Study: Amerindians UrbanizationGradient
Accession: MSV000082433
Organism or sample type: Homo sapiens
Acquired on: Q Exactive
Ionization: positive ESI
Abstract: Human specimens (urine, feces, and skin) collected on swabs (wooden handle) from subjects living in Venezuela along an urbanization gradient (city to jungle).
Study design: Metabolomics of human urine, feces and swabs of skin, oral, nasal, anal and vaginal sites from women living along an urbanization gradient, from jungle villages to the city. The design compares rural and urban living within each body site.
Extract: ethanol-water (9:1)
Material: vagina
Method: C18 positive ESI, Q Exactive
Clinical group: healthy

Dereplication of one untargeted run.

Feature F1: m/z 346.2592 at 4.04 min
strong (>30%): 293.2107 [C18H29O3+ (loss of 2 H2O + NH3)] 211.1330 193.1224
medium (5-30%): 125.0962 83.0857 [C6H11+] 311.2207 [C18H31O4+ (loss of H2O + NH3)] 163.1119 [C11H15O+] 107.0856 [C8H11+] 97.1013 [C7H13+] 109.1013 [C8H13+] 81.0337 [C5H5O+] 95.0492 [C6H7O+] 157.1225 [C9H17O2+] 81.0701 [C6H9+] 99.0805 [C6H11O+] 95.0857 [C7H11+] 93.0700 [C7H9+] 275.1995
Annotation?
C18H36NO5+; most likely C18H32O5 as [M+NH4]+. No structure assigned. Estimated probability 0.99.

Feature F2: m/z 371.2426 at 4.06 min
strong (>30%): 109.1013 [C8H13+] 125.0962 371.2425 [C20H35O6+ (precursor)] 67.0547 [C5H7+] 97.1013 [C7H13+] 107.0856 [C8H11+] 81.0701 [C6H9+] 55.0548 [C4H7+] 95.0857 [C7H11+]
medium (5-30%): 173.1176 [C9H17O3+] 83.0857 [C6H11+] 229.1434 [C12H21O4+] 93.0701 [C7H9+] 99.0442 [C5H7O2+] 79.0546 [C6H7+] 199.1327 [C11H19O3+] 119.0856 [C9H11+] 155.1071 [C9H15O2+]
Which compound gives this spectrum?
Composition C20H35O6+; not identified further. Estimated probability 0.98.

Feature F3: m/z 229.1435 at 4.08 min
strong (>30%): 193.1225 [C12H17O2+ (loss of 2 H2O)] 211.1330 [C12H19O3+ (loss of H2O)] 81.0337 [C5H5O+] 83.0857 [C6H11+] 109.1013 [C8H13+]
medium (5-30%): 175.1120 [C12H15O+ (loss of 3 H2O)] 95.0857 [C7H11+] 95.0492 [C6H7O+] 67.0547 [C5H7+] 119.0857 [C9H11+] 81.0702 [C6H9+] 147.1170 [C11H15+ (loss of CH6O4)] 111.0806 [C7H11O+] 157.1014 [C12H13+ (loss of H8O4)] 133.1012 212.0656 99.0443 [C5H7O2+] 91.0542 [C7H7+]
Best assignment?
Composition C12H21O4+; not identified further. Estimated probability 1.00.

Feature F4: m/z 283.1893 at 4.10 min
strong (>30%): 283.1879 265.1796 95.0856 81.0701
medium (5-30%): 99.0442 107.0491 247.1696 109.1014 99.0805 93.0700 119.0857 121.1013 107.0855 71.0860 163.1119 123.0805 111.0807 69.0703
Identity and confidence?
Unassigned.

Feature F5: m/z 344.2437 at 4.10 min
strong (>30%): 291.1952 [C18H27O3+ (loss of 2 H2O + NH3)] 107.0856 [C8H11+] 167.1069 [C10H15O2+] 309.2054 [C18H29O4+ (loss of H2O + NH3)] 125.0962 273.1847 [C18H25O2+ (loss of H9NO3)] 95.0857 [C7H11+] 121.1013 81.0701 [C6H9+] 93.0700 [C7H9+]
medium (5-30%): 109.1013 [C8H13+] 149.0963 123.0806 189.1122 [C9H17O4+] 119.0856 [C9H11+] 97.1014 [C7H13+] 223.1333 147.1169 [C11H15+]
Annotation?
C18H34NO5+; most likely C18H30O5 as [M+NH4]+. No structure assigned. Estimated probability 0.97.

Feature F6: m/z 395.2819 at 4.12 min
strong (>30%): 125.0962 127.1118 [C8H15O+] 155.1068 [C9H15O2+] 295.2263 [C18H31O3+] 209.1537 [C13H21O2+] 107.0856 [C8H11+] 85.0650 [C5H9O+] 189.1276 [C13H17O+] 173.1327 [C13H17+] 191.1432 [C13H19O+] 277.2159 [C18H29O2+] 165.1277 [C11H17O+] 95.0856 [C7H11+] 123.0806
medium (5-30%): 99.0442 [C5H7O2+] 71.0495 [C4H7O+] 133.1012 99.0805 [C6H11O+]
What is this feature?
Composition C23H39O5+; not identified further. Estimated probability 0.98.

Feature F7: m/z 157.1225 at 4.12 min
strong (>30%): 69.0703 [C5H9+ (loss of C4H8O2)] 83.0494 [C5H7O+ (loss of C4H10O)] 93.0700 [C7H9+ (loss of C2H8O2)] 139.1118 [C9H15O+ (loss of H2O)] 55.0548 [C4H7+] 97.1013 [C7H13+ (loss of C2H4O2)] 157.1224 [C9H17O2+ (precursor)] 97.0649 [C6H9O+ (loss of C3H8O)]
medium (5-30%): 95.0857 [C7H11+ (loss of C2H6O2)] 81.0701 [C6H9+ (loss of C3H8O2)] 79.0545 [C6H7+ (loss of C3H10O2)] 121.1012 56.9653 67.0546 [C5H7+ (loss of C4H10O2)] 71.0859 [C5H11+ (loss of C4H6O2)] 125.0027 99.0805 [C6H11O+ (loss of C3H6O)] 57.0705 [C4H9+]
Best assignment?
C9H17O2+; most likely C9H16O2 as [M+H]+. No structure assigned. Estimated probability 0.96.

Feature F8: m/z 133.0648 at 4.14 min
strong (>30%): 133.0649 [C9H9O+ (precursor)] 105.0700 [C8H9+ (loss of CO)]
medium (5-30%): 89.0021 98.0074 91.0543 [C7H7+ (loss of C2H2O)] 117.9594 105.0337 [C7H5O+ (loss of C2H4)] 88.0232
weak (<5%): 90.0008 56.9653 86.0964 97.0286 77.0131 90.0197 99.0060 99.0249 122.0195
Identity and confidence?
Composition C9H9O+; not identified further. Estimated probability 0.99.

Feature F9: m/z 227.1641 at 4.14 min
strong (>30%): 95.0492 [C6H7O+] 151.1120 [C10H15O+ (loss of C3H8O2)]
medium (5-30%): 209.1537 [C13H21O2+ (loss of H2O)] 109.1013 [C8H13+] 125.0962 95.0856 [C7H11+]
weak (<5%): 99.0442 [C5H7O2+] 123.0807
Identity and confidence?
Composition C13H23O3+; not identified further. Estimated probability 1.00.

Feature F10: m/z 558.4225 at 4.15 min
strong (>30%): 59.0497 [C3H7O+] 117.0911 [C6H13O2+]
medium (5-30%): 175.1332 [C9H19O3+] 57.0340 [C3H5O+]
weak (<5%): 233.1751 [C12H25O4+] 115.0755 [C6H11O2+]
Identity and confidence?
PPG (9), CC(O)COC(C)COC(C)COC(C)COC(C)COC(C)COC(C)COC(C)COC(C)CO; C27H56O10, [M+NH4]+. No standard was run. Likely class: Organooxygen compounds. Estimated probability 0.91.
Possible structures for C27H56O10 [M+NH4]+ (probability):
PPG (9), CC(O)COC(C)COC(C)COC(C)COC(C)COC(C)COC(C)COC(C)COC(C)CO (0.91)
something else (0.09)

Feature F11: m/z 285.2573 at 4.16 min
strong (>30%): 285.2571 [C21H33+ (precursor)] 95.0856 [C7H11+] 81.0701 [C6H9+] 149.1328 [C11H17+] 109.1014 [C8H13+] 97.1013 [C7H13+] 189.1641 [C14H21+ (loss of C7H12)] 175.1483 [C13H19+] 203.1797 [C15H23+ (loss of C6H10)] 101.0599 121.1012 135.1170
medium (5-30%): 155.1068 55.0548 [C4H7+] 225.1488 107.0857 [C8H11+] 93.0700 [C7H9+] 133.1013
Annotation?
Composition C21H33+; not identified further. Estimated probability 0.92.

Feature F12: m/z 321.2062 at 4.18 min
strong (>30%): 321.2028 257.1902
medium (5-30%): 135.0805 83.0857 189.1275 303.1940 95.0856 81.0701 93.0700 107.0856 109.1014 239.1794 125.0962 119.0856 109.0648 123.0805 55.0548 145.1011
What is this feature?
Unassigned.

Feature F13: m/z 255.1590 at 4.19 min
strong (>30%): 195.1381 [C12H19O2+ (loss of C2H4O2)]
medium (5-30%): 109.1013 [C8H13+] 139.0754 [C8H11O2+] 151.1484 [C11H19+] 149.1326 [C11H17+] 255.1578 [C14H23O4+ (precursor)] 95.0857 [C7H11+] 57.0704 [C4H9+] 167.1431 [C11H19O+ (loss of C3H4O3)] 137.0963 [C9H13O+] 81.0701 [C6H9+] 107.0857 [C8H11+] 196.1411 83.0857 [C6H11+] 125.0961
weak (<5%): 93.0700 [C7H9+] 191.1431 [C13H19O+ (loss of CH2O2 + H2O)] 113.0961 [C7H13O+]
Identity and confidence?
Composition C14H23O4+; not identified further. Estimated probability 0.99.

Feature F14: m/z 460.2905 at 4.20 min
strong (>30%): 217.1437 [C11H21O4+] 227.1279 [C12H19O4+] 163.1119 [C11H15O+] 125.0962 283.1535 [C15H23O5+] 425.2537 [C23H37O7+ (loss of H2O + NH3)]
medium (5-30%): 107.0855 [C8H11+] 135.1169 97.1013 [C7H13+] 99.0441 [C5H7O2+] 95.0856 [C7H11+] 59.0497 [C3H7O+] 81.0701 [C6H9+] 145.1015 [C11H13+] 83.0493 [C5H7O+] 83.0856 [C6H11+] 93.0700 [C7H9+] 71.0495 [C4H7O+]
Annotation?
C23H42NO8+; most likely C23H38O8 as [M+NH4]+. No structure assigned. Estimated probability 0.99.

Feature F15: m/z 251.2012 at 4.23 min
strong (>30%): 95.0856 [C7H11+] 251.2012 [C16H27O2+ (precursor)] 81.0701 [C6H9+] 93.0699 [C7H9+] 109.1012 [C8H13+] 107.0856 [C8H11+] 133.1013 121.1011 105.0699 [C8H9+] 147.1171 [C11H15+] 233.1536 71.0494 [C4H7O+]
medium (5-30%): 135.1168 233.1907 [C16H25O+ (loss of H2O)] 67.0546 [C5H7+] 145.1011 69.0703 [C5H9+] 97.0649 [C6H9O+]
Which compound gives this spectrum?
Composition C16H27O2+; not identified further. Likely class: Fatty Acyls. Estimated probability 1.00.

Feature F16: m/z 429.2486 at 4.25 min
strong (>30%): 125.0962 97.1013 [C7H13+] 139.1118 [C9H15O+] 121.1013 429.2495 [C22H37O8+ (precursor)] 203.1278 [C10H19O4+] 189.1123 [C9H17O4+] 241.1434 [C13H21O4+] 227.1278 [C12H19O4+] 81.0701 [C6H9+] 107.0856 [C8H11+]
medium (5-30%): 93.0700 [C7H9+] 83.0857 [C6H11+] 411.2373 [C22H35O7+ (loss of H2O)] 69.0703 [C5H9+] 95.0856 [C7H11+] 55.0548 [C4H7+] 97.0649 [C6H9O+]
What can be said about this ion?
Composition C22H37O8+; not identified further. Estimated probability 0.98.

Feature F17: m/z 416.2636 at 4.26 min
strong (>30%): 211.1331 [C12H19O3+] 99.0442 [C5H7O2+] 193.1225 [C12H17O2+] 175.1119 [C12H15O+] 133.1013 101.0598 [C5H9O2+]
medium (5-30%): 113.0598 [C6H9O2+] 85.0650 [C5H9O+] 147.1169 [C11H15+] 129.0547 [C6H9O3+] 125.0962 189.1124 [C9H17O4+] 55.0548 [C4H7+] 81.0701 [C6H9+] 83.0858 [C6H11+] 151.1120 [C10H15O+] 157.1014 [C12H13+] 105.0700 [C8H9+]
Annotation?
C21H38NO7+; most likely C21H34O7 as [M+NH4]+. No structure assigned. Estimated probability 0.97.

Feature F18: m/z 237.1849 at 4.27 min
strong (>30%): 151.1119 [C10H15O+ (loss of C5H10O)] 127.1118 [C8H15O+] 71.0495 [C4H7O+] 133.1012 81.0702 [C6H9+] 109.0648 [C7H9O+] 107.0856 [C8H11+] 109.1013 [C8H13+] 95.0857 [C7H11+]
medium (5-30%): 191.1434 [C13H19O+ (loss of C2H6O)] 145.1013 155.1068 [C9H15O2+ (loss of C6H10)] 93.0700 [C7H9+] 237.1848 [C15H25O2+ (precursor)] 99.0807 [C6H11O+] 127.0754 [C7H11O2+] 123.1171 [C9H15+] 219.1384
Which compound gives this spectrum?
Composition C15H25O2+; not identified further. Estimated probability 1.00.

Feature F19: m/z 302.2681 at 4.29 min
strong (>30%): 60.0449 [C2H6NO+] 266.2479 [C17H32NO+ (loss of 2 H2O)]
medium (5-30%): 67.0546 [C5H7+] 95.0856 [C7H11+] 236.2375 [C16H30N+ (loss of CH6O3)] 109.1013 [C8H13+]
weak (<5%): 81.0701 [C6H9+] 264.2325
What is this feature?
C17H36NO3+; most likely C17H35NO3 as [M+H]+. No structure assigned. Estimated probability 0.99.

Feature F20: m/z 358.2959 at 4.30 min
strong (>30%): 177.1639 [C13H21+] 95.0856 [C7H11+] 99.0441 [C5H7O2+] 107.0856 [C8H11+] 93.0701 [C7H9+] 121.1013 81.0701 [C6H9+] 123.0805 125.0960 109.1013 [C8H13+] 99.0804 [C6H11O+] 149.1327 [C11H17+] 135.1169
medium (5-30%): 153.0910 [C9H13O2+] 83.0858 [C6H11+] 67.0546 [C5H7+] 119.0856 [C9H11+] 109.0649 [C7H9O+]
Which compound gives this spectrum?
C20H40NO4+; most likely C20H36O4 as [M+NH4]+. No structure assigned. Estimated probability 0.77.

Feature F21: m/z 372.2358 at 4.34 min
strong (>30%): 167.1069 [C10H15O2+] 107.0856 [C8H11+]
medium (5-30%): 189.1122 [C9H17O4+] 125.0962 149.0963 355.2126 [C19H31O6+ (loss of NH3)] 121.1012 97.1013 [C7H13+] 109.1013 [C8H13+] 93.0700 [C7H9+]
weak (<5%): 95.0857 [C7H11+] 168.1105 67.0547 [C5H7+]
Annotation?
C19H34NO6+; most likely C19H30O6 as [M+NH4]+. No structure assigned. Estimated probability 0.93.

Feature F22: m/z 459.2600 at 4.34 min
strong (>30%): 133.1013 125.0962 253.1436 [C14H21O4+] 227.1279 [C12H19O4+] 151.1120 [C10H15O+] 107.0856 [C8H11+] 99.0443 [C5H7O2+] 109.1013 [C8H13+] 81.0702 [C6H9+] 95.0857 [C7H11+] 97.1014 [C7H13+] 189.1124 [C9H17O4+] 391.1096 271.1541 [C14H23O5+] 93.0701 [C7H9+] 245.1382 [C12H21O5+] 71.0496 [C4H7O+] 83.0858 [C6H11+]
Which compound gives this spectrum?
Composition C23H39O9+; not identified further. Estimated probability 0.96.

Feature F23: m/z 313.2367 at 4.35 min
strong (>30%): 95.0857 [C7H11+] 277.2162 [C18H29O2+ (loss of 2 H2O)] 81.0701 [C6H9+] 125.0963 121.1013 93.0701 [C7H9+] 113.0962 [C7H13O+] 107.0857 [C8H11+] 109.1014 [C8H13+] 67.0547 [C5H7+] 97.1014 [C7H13+] 119.0856 [C9H11+] 135.1171 69.0702 [C5H9+] 295.2266 [C18H31O3+ (loss of H2O)] 79.0545 [C6H7+] 277.1802 133.1013
Identity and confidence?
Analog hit: FA 18:3;O | [M+H]+ | delta +18.0106 | +H2O. Ion formula C18H33O4+. Likely change: water added: a hydrated form, or a less dehydrated ion of the same compound. The link is tentative.

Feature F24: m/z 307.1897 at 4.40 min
strong (>30%): 205.1227 [C13H17O2+] 289.1797 [C18H25O3+ (loss of H2O)] 163.0755 [C10H11O2+] 307.1886 [C18H27O4+ (precursor)]
medium (5-30%): 107.0857 [C8H11+] 67.0547 [C5H7+] 109.1013 [C8H13+] 191.1067 [C12H15O2+] 85.0650 [C5H9O+] 93.0700 [C7H9+] 163.1120 [C11H15O+] 57.0704 [C4H9+] 171.1018 [C9H15O3+] 59.0497 [C3H7O+] 81.0700 [C6H9+] 135.0805 125.0964 137.0601 [C8H9O2+]
Annotation?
Composition C18H27O4+; not identified further. Estimated probability 1.00.

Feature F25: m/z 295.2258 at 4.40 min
strong (>30%): 277.2158 [C18H29O2+ (loss of H2O)] 95.0856 [C7H11+] 125.0962 81.0702 [C6H9+] 109.1014 [C8H13+] 121.1013 93.0700 [C7H9+] 107.0856 [C8H11+] 135.1167 119.0856 [C9H11+] 67.0546 [C5H7+] 133.1013 149.1326 [C11H17+] 123.0804 99.0806 [C6H11O+] 69.0703 [C5H9+] 151.1121 [C10H15O+] 137.0961 [C9H13O+]
Annotation?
Composition C18H31O3+; not identified further. Estimated probability 1.00.

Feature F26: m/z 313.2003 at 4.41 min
strong (>30%): 125.0962 97.1013 [C7H13+] 189.1123 [C9H17O4+] 83.0857 [C6H11+] 81.0701 [C6H9+]
medium (5-30%): 107.0856 [C8H11+] 95.0856 [C7H11+] 277.2160 109.1012 [C8H13+] 55.0548 [C4H7+] 67.0547 [C5H7+] 93.0700 [C7H9+] 121.1013 137.0963 [C9H13O+] 69.0703 [C5H9+] 153.0912 [C9H13O2+] 133.1013 119.0855 [C9H11+]
What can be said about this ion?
Tentative composition C17H29O5+. Estimated probability 0.88.

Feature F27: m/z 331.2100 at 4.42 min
strong (>30%): 189.1123 [C9H17O4+] 125.0962 97.1013 [C7H13+]
medium (5-30%): 279.1954 171.1019 [C9H15O3+] 107.0857 [C8H11+] 83.0857 [C6H11+] 143.1069 [C8H15O2+] 153.0911 [C9H13O2+] 95.0856 [C7H11+] 81.0702 [C6H9+] 55.0548 [C4H7+] 67.0547 [C5H7+] 93.0699 [C7H9+] 121.1014 139.1119 [C9H15O+] 135.0805 99.0807 [C6H11O+]
What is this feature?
C17H31O6+; most likely C17H30O6 as [M+H]+. No structure assigned. Estimated probability 0.95.
Possible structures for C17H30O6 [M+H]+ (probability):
O=C(O)CCCCCCCOC(=O)CCCCCCCC(=O)O (in silico) (0.10)
something else (0.90)

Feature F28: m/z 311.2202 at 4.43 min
strong (>30%): 275.2002 [C18H27O2+ (loss of 2 H2O)] 293.2103 [C18H29O3+ (loss of H2O)] 95.0856 [C7H11+] 81.0702 [C6H9+] 107.0856 [C8H11+] 99.0441 [C5H7O2+] 149.0964 121.1013 93.0700 [C7H9+] 109.1013 [C8H13+] 99.0805 [C6H11O+] 123.0805 67.0547 [C5H7+] 125.0963 123.1170 [C9H15+]
medium (5-30%): 133.1013 119.0857 [C9H11+] 71.0859 [C5H11+]
What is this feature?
Composition C18H31O4+; not identified further. Estimated probability 1.00.

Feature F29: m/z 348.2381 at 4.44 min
strong (>30%): 189.1124 [C9H17O4+] 125.0963 97.1013 [C7H13+]
medium (5-30%): 171.1020 [C9H15O3+] 107.0857 [C8H11+] 95.0857 [C7H11+] 313.2020 [C17H29O5+ (loss of H2O + NH3)] 143.1068 [C8H15O2+] 83.0856 [C6H11+] 55.0548 [C4H7+] 109.1015 [C8H13+] 81.0701 [C6H9+] 93.0699 [C7H9+] 71.0496 [C4H7O+] 67.0546 [C5H7+] 153.0913 [C9H13O2+] 121.1017 135.0806
Annotation?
C17H34NO6+; most likely C17H30O6 as [M+NH4]+. No structure assigned. Estimated probability 0.92.
